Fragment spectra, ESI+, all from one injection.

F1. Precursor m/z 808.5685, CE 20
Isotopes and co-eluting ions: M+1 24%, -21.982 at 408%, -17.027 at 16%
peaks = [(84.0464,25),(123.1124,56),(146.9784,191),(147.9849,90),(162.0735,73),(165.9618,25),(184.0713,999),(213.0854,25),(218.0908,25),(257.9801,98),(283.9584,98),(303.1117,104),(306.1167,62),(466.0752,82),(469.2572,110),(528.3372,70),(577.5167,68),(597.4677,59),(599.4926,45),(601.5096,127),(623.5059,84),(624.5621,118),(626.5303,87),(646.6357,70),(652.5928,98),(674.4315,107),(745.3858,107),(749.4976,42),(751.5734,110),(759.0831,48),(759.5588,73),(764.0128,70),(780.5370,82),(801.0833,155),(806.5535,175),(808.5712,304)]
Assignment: Ion formula C44H84NNaO8P+; adduct and structure open. Class: Glycerophospholipids. Another ion of the same compound would help confirm this. Estimated probability 0.92. Observed at 11.7 min.
Peak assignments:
  808.5712 C44H84NNaO8P+ precursor
  749.4976 C41H75NaO8P+ loss of C3H9N
  162.0735 C6H12NO4+

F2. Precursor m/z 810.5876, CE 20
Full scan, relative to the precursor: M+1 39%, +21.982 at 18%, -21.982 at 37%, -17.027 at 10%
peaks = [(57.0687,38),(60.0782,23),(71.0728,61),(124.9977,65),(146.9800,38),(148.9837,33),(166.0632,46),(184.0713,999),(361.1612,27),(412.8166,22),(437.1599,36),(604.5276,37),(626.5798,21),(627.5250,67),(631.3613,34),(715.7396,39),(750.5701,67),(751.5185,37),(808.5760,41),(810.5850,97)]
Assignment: Lipid PC 38:4 (C46H84NO8P, [M+H]+); chains and positions are not fixed. Estimated probability 0.94. Observed at 11.7 min.
Peak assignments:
  750.5701 C44H81NO6P+ loss of C2H4O2
  184.0713 C5H15NO4P+
  124.9977 C2H6O4P+

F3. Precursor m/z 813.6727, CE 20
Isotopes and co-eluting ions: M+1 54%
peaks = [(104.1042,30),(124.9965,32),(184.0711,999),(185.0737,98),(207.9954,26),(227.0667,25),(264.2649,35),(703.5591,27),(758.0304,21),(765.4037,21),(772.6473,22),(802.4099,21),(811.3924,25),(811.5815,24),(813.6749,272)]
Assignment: Lipid SM 42:2;O2 (C47H93N2O6P, [M+H]+); chains and positions are not fixed. Estimated probability 0.92. Observed at 11.9 min.
Peak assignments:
  813.6749 C47H94N2O6P+ precursor
  184.0711 C5H15NO4P+

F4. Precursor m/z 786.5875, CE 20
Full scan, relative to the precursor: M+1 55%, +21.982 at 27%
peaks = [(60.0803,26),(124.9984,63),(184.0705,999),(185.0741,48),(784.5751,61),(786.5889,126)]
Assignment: Ion formula C44H85NO8P+; adduct and structure open. Class: Glycerophospholipids. Estimated probability 1.00. Observed at 11.9 min.
Peak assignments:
  786.5889 C44H85NO8P+ precursor
  184.0705 C5H15NO4P+
  124.9984 C2H6O4P+

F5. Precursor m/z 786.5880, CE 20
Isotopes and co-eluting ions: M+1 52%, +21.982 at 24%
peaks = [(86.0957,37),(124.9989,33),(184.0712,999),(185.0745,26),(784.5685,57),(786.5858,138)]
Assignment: Ion formula C44H85NO8P+; adduct and structure open. Class: Glycerophospholipids. Estimated probability 1.00. Observed at 11.9 min.
Peak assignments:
  184.0712 C5H15NO4P+

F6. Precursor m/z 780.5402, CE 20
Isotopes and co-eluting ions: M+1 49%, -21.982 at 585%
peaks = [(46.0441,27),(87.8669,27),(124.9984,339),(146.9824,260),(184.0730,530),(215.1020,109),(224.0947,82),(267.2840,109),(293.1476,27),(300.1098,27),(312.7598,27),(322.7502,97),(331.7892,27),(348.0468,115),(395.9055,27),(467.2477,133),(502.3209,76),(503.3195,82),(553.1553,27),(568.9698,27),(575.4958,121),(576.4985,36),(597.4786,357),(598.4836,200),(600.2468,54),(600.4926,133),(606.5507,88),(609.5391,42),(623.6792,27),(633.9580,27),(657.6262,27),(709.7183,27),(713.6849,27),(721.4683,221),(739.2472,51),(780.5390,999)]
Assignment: Ion formula C42H80NNaO8P+; adduct and structure open. Class: Glycerophospholipids. Another ion of the same compound would help confirm this. Estimated probability 0.92. Observed at 11.9 min.
Peak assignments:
  780.5390 C42H80NNaO8P+ precursor
  721.4683 C39H71NaO8P+ loss of C3H9N
  467.2477 C23H41NaO6P+

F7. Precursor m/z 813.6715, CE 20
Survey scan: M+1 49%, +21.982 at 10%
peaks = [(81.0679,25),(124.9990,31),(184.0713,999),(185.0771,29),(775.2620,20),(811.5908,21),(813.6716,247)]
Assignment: Lipid SM 42:2;O2 (C47H93N2O6P, [M+H]+); chains and positions are not fixed. Estimated probability 0.93. Observed at 12.1 min.
Peak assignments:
  813.6716 C47H94N2O6P+ precursor
  184.0713 C5H15NO4P+

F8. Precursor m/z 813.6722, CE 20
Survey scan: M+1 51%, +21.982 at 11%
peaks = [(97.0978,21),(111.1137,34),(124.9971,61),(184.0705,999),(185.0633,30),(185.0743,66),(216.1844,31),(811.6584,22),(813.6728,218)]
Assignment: Lipid SM 42:2;O2 (C47H93N2O6P, [M+H]+); chains and positions are not fixed. Estimated probability 0.92. Observed at 12.1 min.
Peak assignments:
  813.6728 C47H94N2O6P+ precursor
  184.0705 C5H15NO4P+
  124.9971 C4HN2O3+

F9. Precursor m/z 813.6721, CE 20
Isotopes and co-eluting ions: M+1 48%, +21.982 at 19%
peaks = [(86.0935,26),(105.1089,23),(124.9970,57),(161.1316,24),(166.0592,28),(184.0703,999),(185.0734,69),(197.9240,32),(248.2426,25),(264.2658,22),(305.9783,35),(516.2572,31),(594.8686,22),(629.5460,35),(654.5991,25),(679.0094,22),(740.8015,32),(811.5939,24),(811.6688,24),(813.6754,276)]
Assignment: Lipid SM 42:2;O2 (C47H93N2O6P, [M+H]+); chains and positions are not fixed. Estimated probability 0.91. Observed at 12.1 min.
Peak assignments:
  813.6754 C47H94N2O6P+ precursor
  184.0703 C5H15NO4P+
  124.9970 C4HN2O3+

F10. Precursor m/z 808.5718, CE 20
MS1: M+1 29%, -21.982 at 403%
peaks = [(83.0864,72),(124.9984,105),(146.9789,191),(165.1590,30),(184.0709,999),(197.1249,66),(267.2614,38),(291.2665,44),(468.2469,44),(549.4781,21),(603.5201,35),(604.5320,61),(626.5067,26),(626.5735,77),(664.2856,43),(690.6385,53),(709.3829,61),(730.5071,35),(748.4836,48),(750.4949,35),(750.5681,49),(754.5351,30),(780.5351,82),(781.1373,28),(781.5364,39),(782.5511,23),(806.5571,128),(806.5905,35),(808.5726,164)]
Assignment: Ion formula C44H84NNaO8P+; adduct and structure open. Class: Glycerophospholipids. Another ion of the same compound would help confirm this. Estimated probability 0.93. Observed at 12.1 min.
Peak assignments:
  808.5726 C44H84NNaO8P+ precursor
  468.2469 C22H40NNaO6P+
  83.0864 C6H11+

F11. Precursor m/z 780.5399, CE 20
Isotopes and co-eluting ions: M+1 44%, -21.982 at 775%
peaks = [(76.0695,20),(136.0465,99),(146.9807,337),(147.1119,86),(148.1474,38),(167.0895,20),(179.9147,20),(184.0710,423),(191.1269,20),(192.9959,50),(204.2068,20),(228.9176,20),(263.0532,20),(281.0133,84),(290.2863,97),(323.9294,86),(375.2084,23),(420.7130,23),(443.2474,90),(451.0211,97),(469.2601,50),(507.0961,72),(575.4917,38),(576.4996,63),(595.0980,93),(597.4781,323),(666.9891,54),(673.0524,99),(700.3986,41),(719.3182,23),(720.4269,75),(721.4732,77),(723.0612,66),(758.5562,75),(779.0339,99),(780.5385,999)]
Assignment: Ion formula C42H80NNaO8P+; adduct and structure open. Class: Glycerophospholipids. Another ion of the same compound would help confirm this. Estimated probability 0.93. Observed at 12.1 min.
Peak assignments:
  780.5385 C42H80NNaO8P+ precursor
  721.4732 C39H71NaO8P+ loss of C3H9N
  191.1269 C9H19O4+
  167.0895 C6H15O5+
  146.9807 C2H5NaO4P+

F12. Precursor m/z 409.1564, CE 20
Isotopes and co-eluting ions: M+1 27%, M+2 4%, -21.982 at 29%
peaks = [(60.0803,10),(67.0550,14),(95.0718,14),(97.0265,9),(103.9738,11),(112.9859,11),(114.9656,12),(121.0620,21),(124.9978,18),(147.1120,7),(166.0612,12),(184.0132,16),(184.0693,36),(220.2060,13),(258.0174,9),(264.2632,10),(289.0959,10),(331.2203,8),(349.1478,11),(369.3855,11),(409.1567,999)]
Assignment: Ion formula C22H26NaO6+; adduct and structure open. Another ion of the same compound would help confirm this. Estimated probability 0.94. Observed at 12.3 min.
Peak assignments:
  409.1567 C22H26NaO6+ precursor
  121.0620 C6H10NaO+
  112.9859 C4HO4+
  67.0550 C5H7+

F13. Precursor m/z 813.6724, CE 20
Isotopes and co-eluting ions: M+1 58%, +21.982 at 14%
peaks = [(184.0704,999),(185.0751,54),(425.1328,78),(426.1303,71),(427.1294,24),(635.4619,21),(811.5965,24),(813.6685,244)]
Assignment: Lipid SM 42:2;O2 (C47H93N2O6P, [M+H]+); chains and positions are not fixed. Estimated probability 0.92. Observed at 12.3 min.
Peak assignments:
  184.0704 C5H15NO4P+

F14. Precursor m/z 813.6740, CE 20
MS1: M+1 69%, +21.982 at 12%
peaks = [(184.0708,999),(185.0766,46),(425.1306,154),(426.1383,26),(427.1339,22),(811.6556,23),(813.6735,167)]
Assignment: Lipid SM 42:2;O2 (C47H93N2O6P, [M+H]+); chains and positions are not fixed. Estimated probability 0.92. Observed at 12.3 min.
Peak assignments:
  813.6735 C47H94N2O6P+ precursor
  184.0708 C5H15NO4P+

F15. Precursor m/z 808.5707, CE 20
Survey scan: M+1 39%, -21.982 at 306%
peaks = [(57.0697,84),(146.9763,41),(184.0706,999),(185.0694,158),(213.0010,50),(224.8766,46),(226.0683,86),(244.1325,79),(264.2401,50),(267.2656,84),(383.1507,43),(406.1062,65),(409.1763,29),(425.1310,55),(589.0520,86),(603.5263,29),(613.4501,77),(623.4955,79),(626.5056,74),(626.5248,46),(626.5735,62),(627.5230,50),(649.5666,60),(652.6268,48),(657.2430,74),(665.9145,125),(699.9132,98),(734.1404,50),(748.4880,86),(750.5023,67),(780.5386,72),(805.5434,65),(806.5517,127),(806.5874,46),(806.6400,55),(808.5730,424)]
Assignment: Ion formula C44H84NNaO8P+; adduct and structure open. Class: Glycerophospholipids. Another ion of the same compound would help confirm this. Estimated probability 0.91. Observed at 12.3 min.
Peak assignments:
  808.5730 C44H84NNaO8P+ precursor
  780.5386 C42H80NNaO8P+ loss of C2H4
  750.5023 C40H74NNaO8P+ loss of C4H10
  267.2656 C18H35O+
  57.0697 C4H9+

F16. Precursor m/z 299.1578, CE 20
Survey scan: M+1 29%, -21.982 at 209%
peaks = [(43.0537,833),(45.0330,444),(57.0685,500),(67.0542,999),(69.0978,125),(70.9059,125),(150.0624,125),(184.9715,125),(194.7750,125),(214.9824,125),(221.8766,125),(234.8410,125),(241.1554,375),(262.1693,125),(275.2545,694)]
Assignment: Ion formula C17H24NaO3+; adduct and structure open. Another ion of the same compound would help confirm this. Estimated probability 0.91. Observed at 12.4 min.
Peak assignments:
  67.0542 C5H7+
  57.0685 C4H9+
  45.0330 C2H5O+
  43.0537 C3H7+

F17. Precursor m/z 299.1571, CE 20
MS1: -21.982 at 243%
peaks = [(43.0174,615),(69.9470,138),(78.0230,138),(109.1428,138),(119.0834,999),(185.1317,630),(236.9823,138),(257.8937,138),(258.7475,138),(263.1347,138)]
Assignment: Ion formula C17H24NaO3+; adduct and structure open. Another ion of the same compound would help confirm this. Estimated probability 0.91. Observed at 12.4 min.
Peak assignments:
  185.1317 C14H17+ loss of C3H7NaO3
  43.0174 C2H3O+

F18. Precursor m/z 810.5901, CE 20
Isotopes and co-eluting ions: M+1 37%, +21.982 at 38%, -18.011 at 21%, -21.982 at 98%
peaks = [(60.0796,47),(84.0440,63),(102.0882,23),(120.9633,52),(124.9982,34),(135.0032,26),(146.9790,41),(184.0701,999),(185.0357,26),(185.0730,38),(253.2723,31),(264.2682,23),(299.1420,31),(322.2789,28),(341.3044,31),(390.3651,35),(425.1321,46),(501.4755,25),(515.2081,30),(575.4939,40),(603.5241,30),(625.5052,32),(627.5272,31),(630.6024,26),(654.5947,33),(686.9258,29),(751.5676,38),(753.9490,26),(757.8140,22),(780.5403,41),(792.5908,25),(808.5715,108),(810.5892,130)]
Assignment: Ion formula C46H85NO8P+; adduct and structure open. Class: Glycerophospholipids. Estimated probability 0.93. Observed at 12.4 min.
Peak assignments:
  810.5892 C46H85NO8P+ precursor
  84.0440 C4H6NO+
  60.0796 C3H10N+

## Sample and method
Species: Homo sapiens
MS platform: Bruker TIMS tof MS
Material: urine
Extract: FASP filtrate
This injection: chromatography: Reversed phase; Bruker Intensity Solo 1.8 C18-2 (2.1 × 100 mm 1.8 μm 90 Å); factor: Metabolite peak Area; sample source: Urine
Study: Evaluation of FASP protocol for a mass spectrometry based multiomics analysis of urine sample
